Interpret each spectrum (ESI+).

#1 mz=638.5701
strong (>30%): 339.2885 [C21H39O3+]
medium (5-30%): 55.0549 [C4H7+] 67.0547 [C5H7+] 69.0704 [C5H9+] 81.0703 [C6H9+] 83.0859 [C6H11+] 93.0702 [C7H9+] 95.0858 [C7H11+] 97.1014 [C7H13+] 109.1012 [C8H13+] 121.1011 [C9H13+] 135.1166 [C10H15+] 603.5329 [C39H71O4+ loss of H2O + NH3]
weak (<5%): 57.0341 57.0705 71.0861 79.0546 107.0855 [C8H11+] 111.1168 149.1323 247.2432 265.2513
Interpretation: [M+NH4]+ of DG 18:1_18:1, C39H72O5 (rule-based lipid annotation). Chain lengths come from the fragments; sn-positions and double-bond positions are open. Eluted at 832 s.

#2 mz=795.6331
strong (>30%): 86.0968 [C5H12N+] 146.9814 [C2H5NaO4P+] 612.5679 [C39H75NNaO2+ loss of C5H14NO4P] 736.5598 [C41H80NNaO6P+ loss of C3H9N] 795.6332 [C44H89N2NaO6P+ (precursor)]
medium (5-30%): 71.0735 572.5735 [C37H75NNaO+]
weak (<5%): 184.0730 378.3720
Interpretation: Likely formula C44H89N2O6P ([M+Na]+, ion C44H89N2NaO6P+). Eluted at 835 s.

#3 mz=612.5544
strong (>30%): 313.2727 [C19H37O3+] 339.2885 [C21H39O3+] 577.5175 [C37H69O4+ loss of H2O + NH3]
medium (5-30%): 55.0550 [C4H7+] 57.0342 [C3H5O+] 57.0705 [C4H9+] 67.0547 [C5H7+] 69.0704 [C5H9+] 71.0861 [C5H11+] 81.0703 [C6H9+] 83.0859 [C6H11+] 85.1015 [C6H13+] 95.0858 [C7H11+] 97.1015 [C7H13+] 109.1012 [C8H13+] 121.1012 [C9H13+] 135.1165 [C10H15+]
weak (<5%): 93.0701 [C7H9+] 107.0853 111.1173 123.1169 [C9H15+] 265.2525 [C18H33O+]
Interpretation: [M+NH4]+ of DG 16:0_18:1, C37H70O5 (rule-based lipid annotation). Chain lengths come from the fragments; sn-positions and double-bond positions are open. Eluted at 833 s.

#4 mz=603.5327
strong (>30%): 95.0858 [C7H11+] 603.5342 [C39H71O4+ (precursor)]
medium (5-30%): 55.0548 [C4H7+] 57.0705 [C4H9+] 67.0547 [C5H7+] 69.0704 [C5H9+] 79.0547 [C6H7+] 81.0703 [C6H9+] 83.0859 [C6H11+] 93.0702 [C7H9+] 97.1015 [C7H13+] 107.0853 [C8H11+] 109.1013 [C8H13+] 111.1169 [C8H15+] 121.1010 [C9H13+] 123.1168 [C9H15+] 135.1165 [C10H15+] 265.2513
weak (<5%): 71.0860 [C5H11+] 85.1015 [C6H13+] 149.1324 [C11H17+] 283.2632 [C18H35O2+]
Interpretation: Likely formula C39H72O5 ([M+H-H2O]+, ion C39H71O4+). Eluted at 833 s.

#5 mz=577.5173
strong (>30%): 577.5170 [C37H69O4+ (precursor)]
medium (5-30%): 55.0550 [C4H7+] 57.0705 [C4H9+] 67.0549 [C5H7+] 69.0705 [C5H9+] 71.0861 [C5H11+] 81.0704 [C6H9+] 83.0856 [C6H11+] 95.0857 [C7H11+] 97.1014 [C7H13+] 109.1015 [C8H13+] 135.1161 [C10H15+]
weak (<5%): 123.1169 [C9H15+] 276.9147
Interpretation: Ion formula C37H69O4+; adduct and structure open. Likely class: Glycerolipids. May be an in-source fragment of scan 3. Eluted at 835 s.

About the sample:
Species: Homo sapiens
Acquired on: Q-Exactive HF
Treatment: after mindfulness training
Time: after training
Dataset: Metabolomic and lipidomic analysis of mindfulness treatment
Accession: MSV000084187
